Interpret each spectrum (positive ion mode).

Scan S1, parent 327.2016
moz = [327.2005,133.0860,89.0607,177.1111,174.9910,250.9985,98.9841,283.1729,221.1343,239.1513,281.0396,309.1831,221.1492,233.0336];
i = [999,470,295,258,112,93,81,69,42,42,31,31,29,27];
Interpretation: [M+H]+ of C14H30O8: heptaethylene glycol, OCCOCCOCCOCCOCCOCCOCCO. Likely class: Organooxygen compounds. (p = 0.91). RT 653 s.
Chance of each structure for C14H30O8 [M+H]+: heptaethylene glycol, OCCOCCOCCOCCOCCOCCOCCO (91%); something else (9%)
Peaks: m/z 89.0607 C4H9O2+ (piece *CCOCCO); m/z 133.0860 C6H13O3+ (piece *CCOCCOCCO); m/z 177.1111 C8H17O4+ (piece *CCOCCOCCOCCO); m/z 239.1513 C10H23O6+ (piece *OCCOCCOCCOCCOCCO); m/z 283.1729 C12H27O7+; m/z 327.2005 precursor

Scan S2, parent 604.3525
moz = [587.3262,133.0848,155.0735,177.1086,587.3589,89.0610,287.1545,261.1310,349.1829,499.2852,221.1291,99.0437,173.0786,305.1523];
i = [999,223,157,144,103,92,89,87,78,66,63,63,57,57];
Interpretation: Ion C26H54NO14+, likely [M+NH4]+ of C26H50O14; structure open. (p = 0.92). RT 748 s.
Peaks: m/z 89.0610 C4H9O2+; m/z 99.0437 C5H7O2+; m/z 133.0848 C6H13O3+; m/z 305.1523 C21H21O2+; m/z 587.3262 C26H51O14+

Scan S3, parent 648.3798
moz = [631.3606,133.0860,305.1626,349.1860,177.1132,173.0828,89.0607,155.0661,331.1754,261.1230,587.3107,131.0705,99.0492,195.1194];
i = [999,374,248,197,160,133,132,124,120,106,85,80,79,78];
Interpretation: Composition C28H58NO15+; not identified further. (p = 0.96). RT 761 s.
Peaks: m/z 89.0607 C4H9O2+; m/z 131.0705 C6H11O3+; m/z 133.0860 C6H13O3+; m/z 173.0828 C8H13O4+; m/z 177.1132 C8H17O4+; m/z 195.1194 C15H15+; m/z 331.1754 C16H27O7+; m/z 349.1860 C16H29O8+; m/z 631.3606 C28H55O15+

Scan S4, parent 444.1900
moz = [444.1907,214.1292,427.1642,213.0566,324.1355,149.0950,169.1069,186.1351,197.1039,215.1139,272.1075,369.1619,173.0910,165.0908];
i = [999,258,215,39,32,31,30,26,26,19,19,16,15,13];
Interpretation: Ion C18H30N5O6S+, likely [M+H]+ of C18H29N5O6S; structure open. Likely class: Carboxylic acids and derivatives. (p = 0.98). RT 767 s.
Peaks: m/z 165.0908 C10H13O2+; m/z 186.1351 C7H16N5O+; m/z 214.1292 C8H16N5O2+; m/z 215.1139 C8H15N4O3+; m/z 272.1075 C11H18N3O3S+; m/z 369.1619 C16H25N4O4S+; m/z 427.1642 C18H27N4O6S+; m/z 444.1907 precursor

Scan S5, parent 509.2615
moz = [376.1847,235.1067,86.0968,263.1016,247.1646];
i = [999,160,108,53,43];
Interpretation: Ion C24H37N4O8+, likely [M+H]+ of C24H36N4O8; structure open. Likely class: Polypeptides. (p = 0.92). RT 774 s.
Peaks: m/z 86.0968 C5H12N+; m/z 247.1646 C11H23N2O4+

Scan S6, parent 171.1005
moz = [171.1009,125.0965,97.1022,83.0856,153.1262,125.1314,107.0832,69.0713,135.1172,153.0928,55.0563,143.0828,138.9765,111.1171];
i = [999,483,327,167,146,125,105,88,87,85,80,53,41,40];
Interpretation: Composition C9H15O3+; not identified further. (p = 1.00). RT 783 s.
Peaks: m/z 69.0713 C5H9+; m/z 83.0856 C6H11+; m/z 97.1022 C7H13+; m/z 125.0965 C8H13O+; m/z 153.0928 C9H13O2+; m/z 171.1009 precursor

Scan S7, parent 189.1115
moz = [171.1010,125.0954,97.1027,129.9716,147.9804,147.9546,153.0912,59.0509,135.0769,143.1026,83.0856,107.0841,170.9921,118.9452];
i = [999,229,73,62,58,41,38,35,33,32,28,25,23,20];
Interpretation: C9H16O4, seen as [M+H]+. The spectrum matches Azelaic acid, O=C(O)CCCCCCCC(=O)O (MSI level 2). Lipid shorthand: FA 9:1;O2. Compound class: Lipids and lipid-like molecules / Fatty Acyls. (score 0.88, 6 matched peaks). RT 786 s.
Peaks: m/z 97.1027 C7H13+; m/z 107.0841 C8H11+; m/z 125.0954 C8H13O+; m/z 153.0912 C9H13O2+; m/z 171.1010 C9H15O3+

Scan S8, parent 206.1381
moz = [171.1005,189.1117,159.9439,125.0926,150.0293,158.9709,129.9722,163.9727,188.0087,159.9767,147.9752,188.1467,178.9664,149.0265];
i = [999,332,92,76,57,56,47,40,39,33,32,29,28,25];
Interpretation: Composition C9H20NO4+; not identified further. (p = 0.96). RT 786 s.
Chance of each structure for C9H16O4 [M+NH4]+: Azelaic acid, O=C(O)CCCCCCCC(=O)O (39%); something else (61%)
Peaks: m/z 171.1005 C9H15O3+; m/z 189.1117 C9H17O4+

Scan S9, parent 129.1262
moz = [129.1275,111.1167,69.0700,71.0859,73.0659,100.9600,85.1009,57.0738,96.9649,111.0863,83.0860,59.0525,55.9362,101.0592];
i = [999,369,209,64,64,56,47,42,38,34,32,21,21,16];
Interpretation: Composition C8H17O+; not identified further. (p = 1.00). RT 813 s.
Peaks: m/z 69.0700 C5H9+; m/z 71.0859 C5H11+; m/z 73.0659 C4H9O+; m/z 83.0860 C6H11+; m/z 85.1009 C6H13+; m/z 111.1167 C8H15+; m/z 129.1275 precursor

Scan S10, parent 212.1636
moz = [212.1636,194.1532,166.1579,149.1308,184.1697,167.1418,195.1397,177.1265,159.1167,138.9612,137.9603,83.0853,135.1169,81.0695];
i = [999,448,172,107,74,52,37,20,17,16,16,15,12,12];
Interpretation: Composition C12H22NO2+; not identified further. (p = 1.00). RT 891 s.
Chance of each structure for C12H21NO2 [M+H]+: azacyclotridecane-2,13-dione, O=C1CCCCCCCCCCC(=O)N1 (45%); 3-heptylpiperidine-2,6-dione, CCCCCCCC1CCC(=O)NC1=O (4%); something else (51%)
Peaks: m/z 166.1579 C11H20N+; m/z 167.1418 C11H19O+; m/z 177.1265 C12H17O+; m/z 184.1697 C11H22NO+; m/z 194.1532 C12H20NO+; m/z 195.1397 C12H19O2+; m/z 212.1636 precursor

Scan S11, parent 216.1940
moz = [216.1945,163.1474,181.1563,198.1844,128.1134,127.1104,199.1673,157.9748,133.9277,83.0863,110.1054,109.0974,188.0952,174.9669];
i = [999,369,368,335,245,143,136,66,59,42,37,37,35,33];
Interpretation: Composition C12H26NO2+; not identified further. (p = 0.94). RT 902 s.
Peaks: m/z 83.0863 C6H11+; m/z 127.1104 C8H15O+; m/z 163.1474 C12H19+; m/z 198.1844 C12H24NO+; m/z 199.1673 C12H23O2+; m/z 216.1945 precursor

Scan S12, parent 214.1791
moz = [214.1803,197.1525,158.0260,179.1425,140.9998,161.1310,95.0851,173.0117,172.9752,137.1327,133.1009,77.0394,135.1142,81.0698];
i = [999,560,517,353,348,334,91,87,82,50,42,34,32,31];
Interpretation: Composition C12H24NO2+; not identified further. (p = 0.96). RT 959 s.
Peaks: m/z 77.0394 C6H5+; m/z 81.0698 C6H9+; m/z 95.0851 C7H11+; m/z 133.1009 C10H13+; m/z 137.1327 C10H17+; m/z 161.1310 C12H17+; m/z 179.1425 C12H19O+; m/z 197.1525 C12H21O2+; m/z 214.1803 precursor

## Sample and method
Instrument: TripleTOF 5600
Method: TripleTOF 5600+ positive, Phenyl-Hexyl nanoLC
Run type: blank
Title: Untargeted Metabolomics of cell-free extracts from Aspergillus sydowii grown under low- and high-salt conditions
